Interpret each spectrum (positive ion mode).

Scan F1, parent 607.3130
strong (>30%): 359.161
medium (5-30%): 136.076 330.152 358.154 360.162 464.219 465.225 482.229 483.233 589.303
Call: Likely formula C33H42N4O7 ([M+H]+, ion C33H43N4O7+). Likely class: Tetrapyrroles and derivatives. RT = 4.1 min.
Peak assignments: 136.076 = C8H10NO+; 358.154 = C22H20N3O2+; 359.161 = C19H23N2O5+; 482.229 = C26H32N3O6+ (C7H11NO lost); 589.303 = C33H41N4O6+ (H2O lost)

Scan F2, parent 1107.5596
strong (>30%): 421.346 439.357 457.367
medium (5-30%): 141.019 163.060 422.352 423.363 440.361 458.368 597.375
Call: [M+H]+ of C53H86O24; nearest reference CC1(C)CC2C3=CCC4C5(C)CCC(OC6OC(C(=O)O)C(O)C(O)C6OC6OC(CO)C(O)C(O)C6O)C(C)(CO)C5CCC4(C)C3(C)CCC2(C)C(OC2OCC(O)C(OC3OC(CO)C(O)C(O)C3O)C2O)C1O, or a close isomer. Belongs to Lipids and lipid-like molecules > Prenol lipids. RT = 4.1 min.
Peak assignments: 141.019 = C6H5O4+; 163.060 = C6H11O5+; 421.346 = C30H45O+; 423.363 = C30H47O+; 439.357 = C30H47O2+; 457.367 = C30H49O3+

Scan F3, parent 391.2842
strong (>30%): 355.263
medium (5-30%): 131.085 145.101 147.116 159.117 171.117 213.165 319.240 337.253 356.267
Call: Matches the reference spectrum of cholic acid. Formula C24H40O5, ion [M+H-H2O]+, structure CC(CCC(=O)O)C1CCC2C3C(O)CC4CC(O)CCC4(C)C3CC(O)C12C. Alternative with the same formula: Muricholic acid (CC(CCC(=O)O)C1CCC2C3C(O)C(O)C4CC(O)CCC4(C)C3CCC12C). Belongs to Steroids and steroid derivatives. RT = 4.7 min.
Peak assignments: 131.085 = C10H11+; 145.101 = C11H13+; 147.116 = C11H15+; 159.117 = C12H15+; 171.117 = C13H15+; 337.253 = C24H33O+ (3 H2O lost); 355.263 = C24H35O2+ (2 H2O lost)

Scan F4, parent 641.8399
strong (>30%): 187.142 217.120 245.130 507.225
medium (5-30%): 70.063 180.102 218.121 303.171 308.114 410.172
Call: No confident match or formula. RT = 4.8 min

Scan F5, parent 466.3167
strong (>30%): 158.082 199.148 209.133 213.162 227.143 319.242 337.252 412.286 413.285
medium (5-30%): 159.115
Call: [M+H]+, C26H43NO6, CC(CCC(=O)NCC(=O)O)C1CCC2C3C(O)CC4CC(O)CCC4(C)C3CC(O)C12C, glycocholic acid [level 2]. RT = 4.9 min.
Peak assignments: 158.082 = C7H12NO3+; 199.148 = C15H19+; 209.133 = C16H17+; 227.143 = C16H19O+; 319.242 = C24H31+ (C2H13NO6 lost); 337.252 = C24H33O+ (C2H11NO5 lost); 412.286 = C26H38NO3+ (3 H2O lost)

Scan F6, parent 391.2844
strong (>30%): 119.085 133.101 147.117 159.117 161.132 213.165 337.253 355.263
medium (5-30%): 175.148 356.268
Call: Level 2: cholic acid | C24H40O5 | [M+H-H2O]+ | CC(CCC(=O)O)C1CCC2C3C(O)CC4CC(O)CCC4(C)C3CC(O)C12C Could also be Muricholic acid (CC(CCC(=O)O)C1CCC2C3C(O)C(O)C4CC(O)CCC4(C)C3CCC12C). Compound class: Steroids and steroid derivatives. RT = 5.0 min.
Peak assignments: 119.085 = C9H11+; 133.101 = C10H13+; 147.117 = C11H15+; 159.117 = C12H15+; 161.132 = C12H17+; 175.148 = C13H19+; 337.253 = C24H33O+ (3 H2O lost); 355.263 = C24H35O2+ (2 H2O lost)

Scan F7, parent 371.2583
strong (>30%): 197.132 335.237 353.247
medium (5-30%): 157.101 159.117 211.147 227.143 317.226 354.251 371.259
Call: Ion formula C24H35O3+; adduct and structure open. May be an in-source fragment. RT = 5.0 min.
Peak assignments: 157.101 = C12H13+; 159.117 = C12H15+; 197.132 = C15H17+ (C9H18O3 lost); 211.147 = C16H19+ (C8H16O3 lost); 227.143 = C16H19O+ (C8H16O2 lost); 317.226 = C24H29+ (3 H2O lost); 335.237 = C24H31O+ (2 H2O lost); 353.247 = C24H33O2+ (H2O lost); 371.259 = C24H35O3+ precursor

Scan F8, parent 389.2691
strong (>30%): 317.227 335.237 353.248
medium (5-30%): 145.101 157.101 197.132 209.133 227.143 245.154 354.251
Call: Ion formula C24H37O4+; adduct and structure open. Likely class: Steroids and steroid derivatives. RT = 5.1 min.
Peak assignments: 145.101 = C11H13+; 157.101 = C12H13+; 197.132 = C15H17+ (C9H20O4 lost); 209.133 = C16H17+ (C8H20O4 lost); 227.143 = C16H19O+ (C8H18O3 lost); 245.154 = C16H21O2+ (C8H16O2 lost); 317.227 = C24H29+ (H8O4 lost); 335.237 = C24H31O+ (3 H2O lost); 353.248 = C24H33O2+ (2 H2O lost)

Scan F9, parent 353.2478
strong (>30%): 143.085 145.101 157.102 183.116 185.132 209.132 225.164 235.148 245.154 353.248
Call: Ion formula C24H33O2+; adduct and structure open. May be an in-source fragment. RT = 5.1 min.
Peak assignments: 143.085 = C11H11+; 145.101 = C11H13+; 157.102 = C12H13+ (C12H20O2 lost); 183.116 = C14H15+ (C10H18O2 lost); 185.132 = C14H17+ (C10H16O2 lost); 209.132 = C16H17+ (C8H16O2 lost); 225.164 = C17H21+ (C7H12O2 lost); 235.148 = C18H19+ (C6H14O2 lost); 245.154 = C16H21O2+ (C8H12 lost); 353.248 = C24H33O2+ precursor

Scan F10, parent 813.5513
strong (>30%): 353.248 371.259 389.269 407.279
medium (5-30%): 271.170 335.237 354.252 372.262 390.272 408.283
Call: Ion formula C48H77O10+; adduct and structure open. RT = 5.1 min.
Peak assignments: 271.170 = C18H23O2+; 335.237 = C24H31O+; 353.248 = C24H33O2+; 371.259 = C24H35O3+; 389.269 = C24H37O4+; 407.279 = C24H39O5+

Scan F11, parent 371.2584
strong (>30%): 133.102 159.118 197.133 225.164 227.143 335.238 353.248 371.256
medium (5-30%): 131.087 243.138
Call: Ion formula C24H35O3+; adduct and structure open. Likely class: Steroids and steroid derivatives. May be an in-source fragment. RT = 5.1 min.
Peak assignments: 133.102 = C10H13+; 197.133 = C15H17+ (C9H18O3 lost); 225.164 = C17H21+ (C7H14O3 lost); 227.143 = C16H19O+ (C8H16O2 lost); 243.138 = C16H19O2+ (C8H16O lost); 353.248 = C24H33O2+ (H2O lost); 371.256 = C24H35O3+ precursor

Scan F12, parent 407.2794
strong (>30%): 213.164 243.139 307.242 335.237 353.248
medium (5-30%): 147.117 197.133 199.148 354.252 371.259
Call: [M+H]+ of 3-alpha-7-beta-12-keto (C24H38O5); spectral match. CC(CCC(=O)O)C1CCC2C3C(O)CC4CC(O)CCC4(C)C3CC(=O)C12C. Belongs to Lipids and lipid-like molecules > Steroids and steroid derivatives. RT = 5.1 min.
Peak assignments: 147.117 = C11H15+; 197.133 = C15H17+; 199.148 = C15H19+; 213.164 = C16H21+ (C8H18O5 lost); 307.242 = C23H31+ (CH8O5 lost); 335.237 = C24H31O+ (H8O4 lost); 353.248 = C24H33O2+ (3 H2O lost); 371.259 = C24H35O3+ (2 H2O lost)

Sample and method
Sample origin: Acinonyx jubatus
Instrument: maXis
Preparation in this study: Fecal samples dried, extracted with cold 50% methanol, homogenized and centrifuged. UHPLC with a Kinetex C18 column, water/acetonitrile with 0.1% formic acid gradient, Bruker maXis Q-TOF, positive mode data-dependent MS/MS.
Material: feces
Treatment: beef-only diet
Extract: 50% methanol
Method: C18 UHPLC, maXis Q-TOF, positive mode
Title: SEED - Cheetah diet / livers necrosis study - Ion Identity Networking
